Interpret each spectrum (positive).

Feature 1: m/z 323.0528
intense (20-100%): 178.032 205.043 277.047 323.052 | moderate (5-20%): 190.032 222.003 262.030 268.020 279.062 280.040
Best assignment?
C14H15N2O3S2+; most likely C14H14N2O3S2 as [M+H]+. No structure assigned. Class: Carboxylic acids and derivatives. Elutes at 371 s.
Fragment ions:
  178.032 C9H8NOS+
  190.032 C10H8NOS+
  205.043 C10H9N2OS+
  277.047 C13H13N2OS2+ (CH2O2 lost)
  279.062 C13H15N2OS2+ (CO2 lost)
  323.052 C14H15N2O3S2+ (precursor)
Candidates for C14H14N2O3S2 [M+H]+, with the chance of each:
  CC1(C(=O)O)CSC(c2csc(-c3ccccc3O)n2)N1 (in silico): 0.13
  other: 0.87

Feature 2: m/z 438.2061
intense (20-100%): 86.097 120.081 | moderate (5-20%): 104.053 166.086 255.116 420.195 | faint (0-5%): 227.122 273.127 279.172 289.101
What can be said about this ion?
[M+H]+ of 2-[(2R)-2-[(2R)-2-formamido-4-(methylsulfanyl)butanamido]-4-methylpentanamido]-3-phenylpropanoic acid (C21H31N3O5S); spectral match. CSCCC(NC=O)C(=O)NC(CC(C)C)C(=O)NC(Cc1ccccc1)C(=O)O A positional isomer or stereoisomer could give the same spectrum. Elutes at 383 s.
Fragment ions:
  86.097 C5H12N+
  104.053 C4H10NS+
  120.081 C8H10N+
  166.086 C9H12NO2+
  227.122 C11H19N2OS+
  255.116 C12H19N2O2S+
  420.195 C21H30N3O4S+ (H2O lost)

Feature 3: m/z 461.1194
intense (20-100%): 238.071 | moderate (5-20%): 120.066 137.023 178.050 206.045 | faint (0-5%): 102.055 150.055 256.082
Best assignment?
C21H21N2O10+; most likely C21H20N2O10 as [M+H]+. No structure assigned. Elutes at 398 s.
Fragment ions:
  120.066 C4H10NO3+
  137.023 C7H5O3+
  150.055 C8H8NO2+
  178.050 C9H8NO3+
  206.045 C10H8NO4+
  238.071 C11H12NO5+
  256.082 C11H14NO6+
Candidates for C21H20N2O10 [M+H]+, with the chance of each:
  C=C(NC(=O)c1cccc(O)c1O)C(=O)OCC(NC(=O)c1cccc(O)c1O)C(=O)OC: 0.46
  O=C1CC(NC(=O)c2cccc(O)c2O)COC(=O)C(NC(=O)c2cccc(O)c2O)CO1 (in silico): 0.03
  other: 0.51

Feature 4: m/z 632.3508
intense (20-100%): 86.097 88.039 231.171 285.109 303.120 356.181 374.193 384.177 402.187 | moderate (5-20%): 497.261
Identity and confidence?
C28H50N5O11+; most likely C28H49N5O11 as [M+H]+. No structure assigned. Elutes at 355 s.
Fragment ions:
  86.097 C5H12N+
  88.039 C3H6NO2+
  231.171 C11H23N2O3+
  285.109 C12H17N2O6+
  303.120 C12H19N2O7+
  356.181 C16H26N3O6+
  374.193 C16H28N3O7+
  384.177 C17H26N3O7+
  402.187 C17H28N3O8+
  497.261 C23H37N4O8+

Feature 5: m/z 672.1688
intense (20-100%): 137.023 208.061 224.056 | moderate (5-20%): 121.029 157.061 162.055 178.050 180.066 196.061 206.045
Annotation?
C30H30N3O15+; most likely C30H29N3O15 as [M+H]+. No structure assigned. Elutes at 380 s.
Fragment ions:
  121.029 C7H5O2+
  137.023 C7H5O3+
  157.061 C6H9N2O3+
  162.055 C9H8NO2+
  178.050 C9H8NO3+
  180.066 C9H10NO3+
  196.061 C9H10NO4+
  206.045 C10H8NO4+
  208.061 C10H10NO4+
  224.056 C10H10NO5+
Candidates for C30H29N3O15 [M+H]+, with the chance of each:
  O=C(NC1COC(=O)C(NC(=O)c2cccc(O)c2O)COC(=O)C(NC(O)c2cccc(O)c2O)COC1=O)c1cccc(O)c1O: 0.10
  O=C(NC(CO)C(=O)OCC(NC(=O)c1cccc(O)c1O)C(=O)OCC(NC(=O)c1cccc(O)c1O)C(=O)O)c1ccccc1O (in silico): 0.06
  O=C(NC(COC(=O)C(CO)NC(=O)c1cccc(O)c1O)C(=O)OCC(NC(=O)c1cccc(O)c1O)C(=O)O)c1ccccc1O (in silico): 0.04
  other: 0.80

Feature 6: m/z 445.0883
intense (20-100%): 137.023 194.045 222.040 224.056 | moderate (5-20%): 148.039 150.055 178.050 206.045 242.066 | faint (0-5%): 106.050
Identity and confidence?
Composition C20H17N2O10+; not identified further. Another ion of the same compound would help confirm this. Elutes at 367 s.
Fragment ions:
  106.050 C3H8NO3+
  137.023 C7H5O3+
  148.039 C8H6NO2+
  150.055 C8H8NO2+
  178.050 C9H8NO3+
  194.045 C9H8NO4+
  206.045 C10H8NO4+
  222.040 C10H8NO5+
  224.056 C10H10NO5+
  242.066 C10H12NO6+

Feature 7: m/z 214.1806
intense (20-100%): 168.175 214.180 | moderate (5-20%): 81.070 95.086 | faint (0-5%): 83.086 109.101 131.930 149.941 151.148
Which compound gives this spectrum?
C12H24NO2+; most likely C12H23NO2 as [M+H]+. No structure assigned. Elutes at 351 s.
Fragment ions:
  81.070 C6H9+
  95.086 C7H11+
  168.175 C11H22N+ (CH2O2 lost)
  214.180 C12H24NO2+ (precursor)
Candidates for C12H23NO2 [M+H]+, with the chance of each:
  C=CCCCCCCCCC(N)C(=O)O (in silico): 0.12
  6-hexylpiperidine-2-carboxylic acid, CCCCCCC1CCCC(C(=O)O)N1: 0.09
  5-heptylpyrrolidine-2-carboxylic acid, CCCCCCCC1CCC(C(=O)O)N1: 0.05
  other: 0.74

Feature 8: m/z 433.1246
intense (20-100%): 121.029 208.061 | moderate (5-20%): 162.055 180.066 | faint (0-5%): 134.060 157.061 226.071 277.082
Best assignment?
C20H21N2O9+; most likely C20H20N2O9 as [M+H]+. No structure assigned. Elutes at 382 s.
Fragment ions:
  121.029 C7H5O2+
  134.060 C8H8NO+
  162.055 C9H8NO2+
  180.066 C9H10NO3+
  208.061 C10H10NO4+
Candidates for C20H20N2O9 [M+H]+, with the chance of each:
  O=C(NC(COC(=O)C(CO)NC(=O)c1ccccc1O)C(=O)O)c1ccccc1O (in silico): 0.20
  other: 0.80

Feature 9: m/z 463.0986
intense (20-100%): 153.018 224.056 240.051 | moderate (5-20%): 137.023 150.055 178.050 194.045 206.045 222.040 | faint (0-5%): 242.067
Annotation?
Composition C20H19N2O11+; not identified further. Elutes at 365 s.
Fragment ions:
  137.023 C7H5O3+
  150.055 C8H8NO2+
  153.018 C7H5O4+
  178.050 C9H8NO3+
  194.045 C9H8NO4+
  206.045 C10H8NO4+
  222.040 C10H8NO5+
  224.056 C10H10NO5+
  240.051 C10H10NO6+

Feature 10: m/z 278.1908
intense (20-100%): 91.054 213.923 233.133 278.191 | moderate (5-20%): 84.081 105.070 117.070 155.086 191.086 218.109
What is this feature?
Composition C20H24N+; not identified further. Elutes at 358 s.
Fragment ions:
  84.081 C5H10N+
  91.054 C7H7+
  105.070 C8H9+
  117.070 C9H9+
  155.086 C12H11+
  191.086 C15H11+ (C5H13N lost)
  218.109 C17H14+•
  233.133 C18H17+ (C2H7N lost)
  278.191 C20H24N+ (precursor)

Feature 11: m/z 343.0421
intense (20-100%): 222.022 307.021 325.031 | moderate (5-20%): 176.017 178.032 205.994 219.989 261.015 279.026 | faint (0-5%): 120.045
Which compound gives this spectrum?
C13H15N2O5S2+; most likely C13H14N2O5S2 as [M+H]+. No structure assigned. Elutes at 384 s.
Fragment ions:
  176.017 C9H6NOS+
  178.032 C9H8NOS+
  205.994 C6H8NO3S2+
  219.989 C10H6NOS2+
  222.022 C10H8NO3S+
  261.015 C12H9N2OS2+ (CH6O4 lost)
  279.026 C12H11N2O2S2+ (CH2O2 + H2O lost)
  307.021 C13H11N2O3S2+ (2 H2O lost)
  325.031 C13H13N2O4S2+ (H2O lost)

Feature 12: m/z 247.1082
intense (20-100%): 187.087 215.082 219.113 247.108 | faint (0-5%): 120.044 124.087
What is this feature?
C13H15N2O3+; most likely C13H14N2O3 as [M+H]+. No structure assigned. Elutes at 353 s.
Fragment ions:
  187.087 C11H11N2O+ (C2H4O2 lost)
  215.082 C12H11N2O2+ (CH4O lost)
  219.113 C12H15N2O2+ (CO lost)
  247.108 C13H15N2O3+ (precursor)
Candidates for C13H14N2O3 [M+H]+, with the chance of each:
  COC1CC2C(=O)Nc3ccccc3C(=O)N2C1: 0.21
  COC1CCN2C(=O)c3ccccc3NC(=O)C12: 0.08
  other: 0.71

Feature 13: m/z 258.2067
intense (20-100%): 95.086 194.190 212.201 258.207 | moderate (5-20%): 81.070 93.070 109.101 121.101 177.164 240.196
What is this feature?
C14H28NO3+; most likely C14H27NO3 as [M+H]+. No structure assigned. Elutes at 378 s.
Fragment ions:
  81.070 C6H9+
  93.070 C7H9+
  95.086 C7H11+
  109.101 C8H13+
  121.101 C9H13+
  177.164 C13H21+ (CH7NO3 lost)
  194.190 C13H24N+ (CH2O2 + H2O lost)
  212.201 C13H26NO+ (CH2O2 lost)
  240.196 C14H26NO2+ (H2O lost)
  258.207 C14H28NO3+ (precursor)
Candidates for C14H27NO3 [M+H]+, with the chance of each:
  2-amino-3-oxotetradecanoic acid, CCCCCCCCCCCC(=O)C(N)C(=O)O: 0.13
  other: 0.87

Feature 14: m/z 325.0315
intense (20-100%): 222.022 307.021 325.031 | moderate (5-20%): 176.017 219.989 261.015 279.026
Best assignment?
C13H13N2O4S2+; most likely C13H12N2O4S2 as [M+H]+. No structure assigned. Elutes at 404 s.
Fragment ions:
  176.017 C9H6NOS+
  219.989 C10H6NOS2+
  222.022 C10H8NO3S+
  261.015 C12H9N2OS2+ (CH2O2 + H2O lost)
  279.026 C12H11N2O2S2+ (CH2O2 lost)
  307.021 C13H11N2O3S2+ (H2O lost)
  325.031 C13H13N2O4S2+ (precursor)
Candidates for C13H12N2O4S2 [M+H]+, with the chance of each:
  O=C(NC(CS)C(=O)O)c1csc(-c2ccccc2O)n1 (in silico): 0.18
  other: 0.82

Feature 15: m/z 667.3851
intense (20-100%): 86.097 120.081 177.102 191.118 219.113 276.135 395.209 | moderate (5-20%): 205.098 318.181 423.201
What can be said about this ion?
C35H51N6O7+; most likely C35H50N6O7 as [M+H]+. No structure assigned. Elutes at 345 s.
Fragment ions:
  86.097 C5H12N+
  120.081 C8H10N+
  177.102 C10H13N2O+
  191.118 C11H15N2O+
  205.098 C11H13N2O2+
  219.113 C12H15N2O2+
  276.135 C14H18N3O3+
  318.181 C17H24N3O3+

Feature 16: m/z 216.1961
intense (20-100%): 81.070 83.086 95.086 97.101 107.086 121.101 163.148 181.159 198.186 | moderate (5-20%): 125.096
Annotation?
Composition C12H26NO2+; not identified further. Elutes at 375 s.
Fragment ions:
  81.070 C6H9+
  83.086 C6H11+
  95.086 C7H11+
  97.101 C7H13+
  107.086 C8H11+
  121.101 C9H13+ (C3H13NO2 lost)
  163.148 C12H19+ (2 H2O + NH3 lost)
  181.159 C12H21O+ (H2O + NH3 lost)
  198.186 C12H24NO+ (H2O lost)

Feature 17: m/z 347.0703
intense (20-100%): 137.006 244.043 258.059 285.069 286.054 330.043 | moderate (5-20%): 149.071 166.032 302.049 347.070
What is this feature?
Composition C16H15N2O5S+; not identified further. Elutes at 386 s.
Fragment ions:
  137.006 C7H5OS+
  149.071 C8H9N2O+
  166.032 C8H8NOS+
  244.043 C13H10NO2S+
  258.059 C14H12NO2S+ (C2H3NO3 lost)
  285.069 C15H13N2O2S+ (CH2O3 lost)
  286.054 C15H12NO3S+ (CH3NO2 lost)
  302.049 C15H12NO4S+ (CH3NO lost)
  330.043 C16H12NO5S+ (NH3 lost)
  347.070 C16H15N2O5S+ (precursor)

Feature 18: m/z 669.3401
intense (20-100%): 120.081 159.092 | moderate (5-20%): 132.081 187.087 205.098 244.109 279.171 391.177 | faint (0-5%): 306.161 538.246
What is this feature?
C37H45N6O6+; most likely C37H44N6O6 as [M+H]+. No structure assigned. Elutes at 352 s.
Fragment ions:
  120.081 C8H10N+
  132.081 C9H10N+
  159.092 C10H11N2+
  187.087 C11H11N2O+
  205.098 C11H13N2O2+
  244.109 C13H14N3O2+
  279.171 C15H23N2O3+
  306.161 C19H20N3O+
  391.177 C22H23N4O3+
  538.246 C31H32N5O4+

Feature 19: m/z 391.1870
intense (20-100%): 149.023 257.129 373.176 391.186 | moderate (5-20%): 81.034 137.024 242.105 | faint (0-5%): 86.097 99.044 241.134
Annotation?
C20H27N2O6+; most likely C20H26N2O6 as [M+H]+. No structure assigned. Elutes at 354 s.
Fragment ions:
  81.034 C5H5O+
  137.024 C7H5O3+
  149.023 C8H5O3+
  242.105 C14H14N2O2+•
  257.129 C15H17N2O2+
  373.176 C20H25N2O5+ (H2O lost)
  391.186 C20H27N2O6+ (precursor)

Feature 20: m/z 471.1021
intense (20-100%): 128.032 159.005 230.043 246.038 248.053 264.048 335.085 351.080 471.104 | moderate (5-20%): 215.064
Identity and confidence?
C20H20N2NaO10+; most likely C20H20N2O10 as [M+Na]+. No structure assigned. Elutes at 349 s.
Fragment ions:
  128.032 C3H7NNaO3+
  159.005 C7H4NaO3+
  215.064 C6H12N2NaO5+
  230.043 C10H9NNaO4+
  246.038 C10H9NNaO5+
  248.053 C10H11NNaO5+
  264.048 C10H11NNaO6+
  335.085 C13H16N2NaO7+
  351.080 C13H16N2NaO8+
  471.104 C20H20N2NaO10+ (precursor)
Candidates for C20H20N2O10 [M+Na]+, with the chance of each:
  O=C(NC(CO)C(=O)OCC(NC(=O)c1cccc(O)c1O)C(=O)O)c1ccccc1O (in silico): 0.09
  O=C(NC(COC(=O)C(CO)NC(=O)c1cccc(O)c1O)C(=O)O)c1ccccc1O (in silico): 0.08
  other: 0.83

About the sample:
Sample origin: Escherichia coli
MS platform: Q Exactive
Run details: material: culture extract; treatment: domoic acid; method: chelomics with zinc; strain: Nissle
Data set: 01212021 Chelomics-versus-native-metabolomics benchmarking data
